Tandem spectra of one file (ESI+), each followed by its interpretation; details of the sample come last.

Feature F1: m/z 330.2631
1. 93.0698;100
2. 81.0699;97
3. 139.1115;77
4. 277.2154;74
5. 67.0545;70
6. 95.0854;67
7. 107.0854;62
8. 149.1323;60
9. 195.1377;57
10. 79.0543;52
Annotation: Likely formula C18H32O4 ([M+NH4]+, ion C18H36NO4+). Retention time: 332 s.
Peaks:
  67.0545 = C5H7+
  79.0543 = C6H7+
  81.0699 = C6H9+
  93.0698 = C7H9+
  95.0854 = C7H11+
  107.0854 = C8H11+
  139.1115 = C9H15O+
  149.1323 = C11H17+
  277.2154 = C18H29O2+ (loss of 2 H2O + NH3)

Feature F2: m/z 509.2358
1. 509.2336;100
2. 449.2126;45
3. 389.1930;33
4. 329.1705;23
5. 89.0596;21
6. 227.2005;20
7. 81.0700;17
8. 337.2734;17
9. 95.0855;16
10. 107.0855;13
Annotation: Likely formula C24H38O10 ([M+Na]+, ion C24H38NaO10+). Retention time: 330 s.
Peaks:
  81.0700 = C6H9+
  89.0596 = C4H9O2+
  95.0855 = C7H11+
  107.0855 = C8H11+
  227.2005 = C14H27O2+
  329.1705 = C18H26NaO4+
  337.2734 = C21H37O3+
  389.1930 = C20H30NaO6+
  449.2126 = C22H34NaO8+ (loss of C2H4O2)
  509.2336 = precursor

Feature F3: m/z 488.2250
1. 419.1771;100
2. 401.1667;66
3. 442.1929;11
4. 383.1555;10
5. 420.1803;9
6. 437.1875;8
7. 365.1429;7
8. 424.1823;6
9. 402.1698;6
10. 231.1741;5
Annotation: Not annotated. Retention time: 332 s.

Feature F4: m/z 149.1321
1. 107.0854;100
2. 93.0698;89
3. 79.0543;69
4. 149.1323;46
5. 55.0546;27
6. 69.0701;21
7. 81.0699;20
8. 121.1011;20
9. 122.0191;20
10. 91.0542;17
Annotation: Ion formula C11H17+; adduct and structure open. Retention time: 329 s.
Peaks:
  55.0546 = C4H7+ (loss of C7H10)
  69.0701 = C5H9+ (loss of C6H8)
  79.0543 = C6H7+ (loss of C5H10)
  81.0699 = C6H9+ (loss of C5H8)
  91.0542 = C7H7+ (loss of C4H10)
  93.0698 = C7H9+ (loss of C4H8)
  107.0854 = C8H11+ (loss of C3H6)
  121.1011 = C9H13+ (loss of C2H4)
  149.1323 = precursor

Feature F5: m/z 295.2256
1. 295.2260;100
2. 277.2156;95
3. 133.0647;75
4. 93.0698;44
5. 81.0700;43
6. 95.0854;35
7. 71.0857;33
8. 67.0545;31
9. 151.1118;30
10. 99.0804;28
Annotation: Ion formula C18H31O3+; adduct and structure open. Retention time: 327 s.
Peaks:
  67.0545 = C5H7+
  71.0857 = C5H11+
  81.0700 = C6H9+
  93.0698 = C7H9+
  95.0854 = C7H11+
  99.0804 = C6H11O+
  133.0647 = C9H9O+
  151.1118 = C10H15O+
  277.2156 = C18H29O2+ (loss of H2O)
  295.2260 = precursor

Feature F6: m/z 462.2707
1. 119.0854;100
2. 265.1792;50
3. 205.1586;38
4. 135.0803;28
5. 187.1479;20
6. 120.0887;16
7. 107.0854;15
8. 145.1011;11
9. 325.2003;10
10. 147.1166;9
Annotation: Likely formula C22H36O9 ([M+NH4]+, ion C22H40NO9+). Retention time: 326 s.
Peaks:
  107.0854 = C8H11+
  119.0854 = C9H11+
  135.0803 = C9H11O+
  145.1011 = C11H13+
  147.1166 = C11H15+
  187.1479 = C14H19+
  205.1586 = C14H21O+
  265.1792 = C16H25O3+
  325.2003 = C18H29O5+

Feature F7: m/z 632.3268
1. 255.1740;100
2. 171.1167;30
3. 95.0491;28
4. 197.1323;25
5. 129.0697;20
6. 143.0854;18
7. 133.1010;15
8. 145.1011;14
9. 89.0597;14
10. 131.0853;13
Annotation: Likely formula C30H46O13 ([M+NH4]+, ion C30H50NO13+). Retention time: 327 s.
Peaks:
  89.0597 = C4H9O2+
  95.0491 = C6H7O+
  129.0697 = C10H9+
  131.0853 = C10H11+
  143.0854 = C11H11+
  145.1011 = C11H13+
  171.1167 = C13H15+
  197.1323 = C15H17+
  255.1740 = C18H23O+

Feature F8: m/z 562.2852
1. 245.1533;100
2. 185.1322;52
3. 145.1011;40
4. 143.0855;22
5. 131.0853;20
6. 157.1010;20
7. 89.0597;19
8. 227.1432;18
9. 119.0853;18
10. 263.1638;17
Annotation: Likely formula C26H40O12 ([M+NH4]+, ion C26H44NO12+). Retention time: 327 s.
Peaks:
  89.0597 = C4H9O2+
  119.0853 = C9H11+
  131.0853 = C10H11+
  143.0855 = C11H11+
  145.1011 = C11H13+
  157.1010 = C12H13+
  185.1322 = C14H17+
  227.1432 = C16H19O+
  245.1533 = C16H21O2+
  263.1638 = C16H23O3+

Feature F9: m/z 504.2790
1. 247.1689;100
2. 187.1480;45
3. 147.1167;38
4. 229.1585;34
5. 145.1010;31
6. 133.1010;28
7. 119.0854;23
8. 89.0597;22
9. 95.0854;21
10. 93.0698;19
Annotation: Likely formula C24H38O10 ([M+NH4]+, ion C24H42NO10+). Retention time: 331 s.
Peaks:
  89.0597 = C4H9O2+
  93.0698 = C7H9+
  95.0854 = C7H11+
  119.0854 = C9H11+
  145.1010 = C11H13+
  147.1167 = C11H15+
  187.1480 = C14H19+
  229.1585 = C16H21O+
  247.1689 = C16H23O2+

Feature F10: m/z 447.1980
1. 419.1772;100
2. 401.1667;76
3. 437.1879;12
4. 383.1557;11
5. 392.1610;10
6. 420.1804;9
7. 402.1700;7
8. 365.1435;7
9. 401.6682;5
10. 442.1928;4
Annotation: No annotation. Retention time: 332 s.

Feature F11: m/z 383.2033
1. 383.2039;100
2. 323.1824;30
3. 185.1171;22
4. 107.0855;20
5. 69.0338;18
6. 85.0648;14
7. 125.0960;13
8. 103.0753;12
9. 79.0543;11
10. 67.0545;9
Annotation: Likely formula C18H32O7 ([M+Na]+, ion C18H32NaO7+). Retention time: 338 s.
Peaks:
  67.0545 = C5H7+
  69.0338 = C4H5O+
  79.0543 = C6H7+
  85.0648 = C5H9O+
  103.0753 = C5H11O2+
  107.0855 = C8H11+
  125.0960 = C8H13O+
  185.1171 = C10H17O3+
  323.1824 = C16H28NaO5+ (loss of C2H4O2)
  383.2039 = precursor

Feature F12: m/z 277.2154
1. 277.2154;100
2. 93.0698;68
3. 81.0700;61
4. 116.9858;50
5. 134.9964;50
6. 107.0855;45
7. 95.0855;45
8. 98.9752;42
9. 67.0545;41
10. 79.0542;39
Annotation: Ion formula C18H29O2+; adduct and structure open. Retention time: 333 s.
Peaks:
  67.0545 = C5H7+
  79.0542 = C6H7+
  81.0700 = C6H9+
  93.0698 = C7H9+
  95.0855 = C7H11+
  107.0855 = C8H11+
  277.2154 = precursor

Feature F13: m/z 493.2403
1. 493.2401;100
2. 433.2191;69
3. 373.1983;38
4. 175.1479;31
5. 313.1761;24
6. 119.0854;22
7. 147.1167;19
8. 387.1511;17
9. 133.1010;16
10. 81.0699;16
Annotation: Likely formula C24H38O9 ([M+Na]+, ion C24H38NaO9+). Retention time: 329 s.
Peaks:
  81.0699 = C6H9+
  119.0854 = C9H11+
  147.1167 = C11H15+
  175.1479 = C13H19+
  313.1761 = C18H26NaO3+
  373.1983 = C20H30NaO5+
  433.2191 = C22H34NaO7+ (loss of C2H4O2)
  493.2401 = precursor

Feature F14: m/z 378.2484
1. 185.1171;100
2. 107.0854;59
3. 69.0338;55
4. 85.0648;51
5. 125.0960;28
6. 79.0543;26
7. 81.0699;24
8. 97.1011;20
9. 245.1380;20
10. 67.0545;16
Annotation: Likely formula C18H32O7 ([M+NH4]+, ion C18H36NO7+). Retention time: 338 s.
Peaks:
  67.0545 = C5H7+
  69.0338 = C4H5O+
  79.0543 = C6H7+
  81.0699 = C6H9+
  85.0648 = C5H9O+
  97.1011 = C7H13+
  107.0854 = C8H11+
  125.0960 = C8H13O+
  185.1171 = C10H17O3+
  245.1380 = C12H21O5+

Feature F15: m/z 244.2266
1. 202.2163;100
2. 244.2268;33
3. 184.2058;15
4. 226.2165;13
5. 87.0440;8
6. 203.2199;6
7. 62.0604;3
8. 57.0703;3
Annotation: Likely formula C14H29NO2 ([M+H]+, ion C14H30NO2+). Class: Carboxylic acids and derivatives. Retention time: 334 s.
Peaks:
  87.0440 = C4H7O2+
  184.2058 = C12H26N+ (loss of C2H4O2)
  202.2163 = C12H28NO+ (loss of C2H2O)
  226.2165 = C14H28NO+ (loss of H2O)
  244.2268 = precursor
Ranked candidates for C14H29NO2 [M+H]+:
  CCCCCCCCCCN(CCO)C(C)=O (in silico) 0.21
  other 0.79

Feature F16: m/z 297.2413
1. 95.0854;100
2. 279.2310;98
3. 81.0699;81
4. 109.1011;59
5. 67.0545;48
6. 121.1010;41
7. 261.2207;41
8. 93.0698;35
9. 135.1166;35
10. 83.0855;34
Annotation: Ion formula C18H33O3+; adduct and structure open. Retention time: 330 s.
Peaks:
  67.0545 = C5H7+
  81.0699 = C6H9+
  83.0855 = C6H11+
  93.0698 = C7H9+
  95.0854 = C7H11+
  109.1011 = C8H13+
  121.1010 = C9H13+
  135.1166 = C10H15+
  261.2207 = C18H29O+ (loss of 2 H2O)
  279.2310 = C18H31O2+ (loss of H2O)

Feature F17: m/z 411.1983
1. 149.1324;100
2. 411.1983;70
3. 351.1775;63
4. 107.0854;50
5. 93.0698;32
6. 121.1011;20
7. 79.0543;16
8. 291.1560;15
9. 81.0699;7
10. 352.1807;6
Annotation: Likely formula C19H32O8 ([M+Na]+, ion C19H32NaO8+). Retention time: 328 s.
Peaks:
  79.0543 = C6H7+
  81.0699 = C6H9+
  93.0698 = C7H9+
  107.0854 = C8H11+
  121.1011 = C9H13+
  149.1324 = C11H17+
  291.1560 = C15H24NaO4+
  351.1775 = C17H28NaO6+ (loss of C2H4O2)
  411.1983 = precursor

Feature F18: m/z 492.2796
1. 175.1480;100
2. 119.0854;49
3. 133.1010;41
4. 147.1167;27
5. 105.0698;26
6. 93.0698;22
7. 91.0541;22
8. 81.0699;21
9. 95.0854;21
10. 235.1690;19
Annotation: Likely formula C23H38O10 ([M+NH4]+, ion C23H42NO10+). Class: Carboxylic acids and derivatives. Retention time: 333 s.
Peaks:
  81.0699 = C6H9+
  91.0541 = C7H7+
  93.0698 = C7H9+
  95.0854 = C7H11+
  105.0698 = C8H9+
  119.0854 = C9H11+
  147.1167 = C11H15+
  175.1480 = C13H19+
  235.1690 = C15H23O2+

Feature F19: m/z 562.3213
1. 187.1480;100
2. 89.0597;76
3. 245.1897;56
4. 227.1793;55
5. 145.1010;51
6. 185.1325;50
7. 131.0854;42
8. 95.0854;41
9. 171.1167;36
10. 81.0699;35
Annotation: Likely formula C27H44O11 ([M+NH4]+, ion C27H48NO11+). Retention time: 337 s.
Peaks:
  81.0699 = C6H9+
  89.0597 = C4H9O2+
  95.0854 = C7H11+
  131.0854 = C10H11+
  145.1010 = C11H13+
  171.1167 = C13H15+
  185.1325 = C14H17+
  187.1480 = C14H19+
  227.1793 = C17H23+
  245.1897 = C17H25O+

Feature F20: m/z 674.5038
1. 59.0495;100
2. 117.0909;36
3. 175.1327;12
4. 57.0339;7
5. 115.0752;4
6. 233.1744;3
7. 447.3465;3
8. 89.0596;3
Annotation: [M+NH4]+ of C33H68O12: PPG (11), CC(O)COC(C)COC(C)COC(C)COC(C)COC(C)COC(C)COC(C)COC(C)COC(C)COC(C)CO. Retention time: 328 s.
Peaks:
  57.0339 = C3H5O+
  59.0495 = C3H7O+
  115.0752 = C6H11O2+
  117.0909 = C6H13O2+
  175.1327 = C9H19O3+
Ranked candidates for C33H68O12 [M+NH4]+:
  PPG (11), CC(O)COC(C)COC(C)COC(C)COC(C)COC(C)COC(C)COC(C)COC(C)COC(C)COC(C)CO 0.94
  other 0.06

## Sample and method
Source: Homo sapiens
MS platform: Q Exactive
Study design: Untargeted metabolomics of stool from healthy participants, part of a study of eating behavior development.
Clinical group: healthy
Material: stool
Extract: ethanol-water (9:1)
Method: C18 RP-UHPLC, Q Exactive, positive mode
Study: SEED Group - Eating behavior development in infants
Keywords: Metabolomics
MassIVE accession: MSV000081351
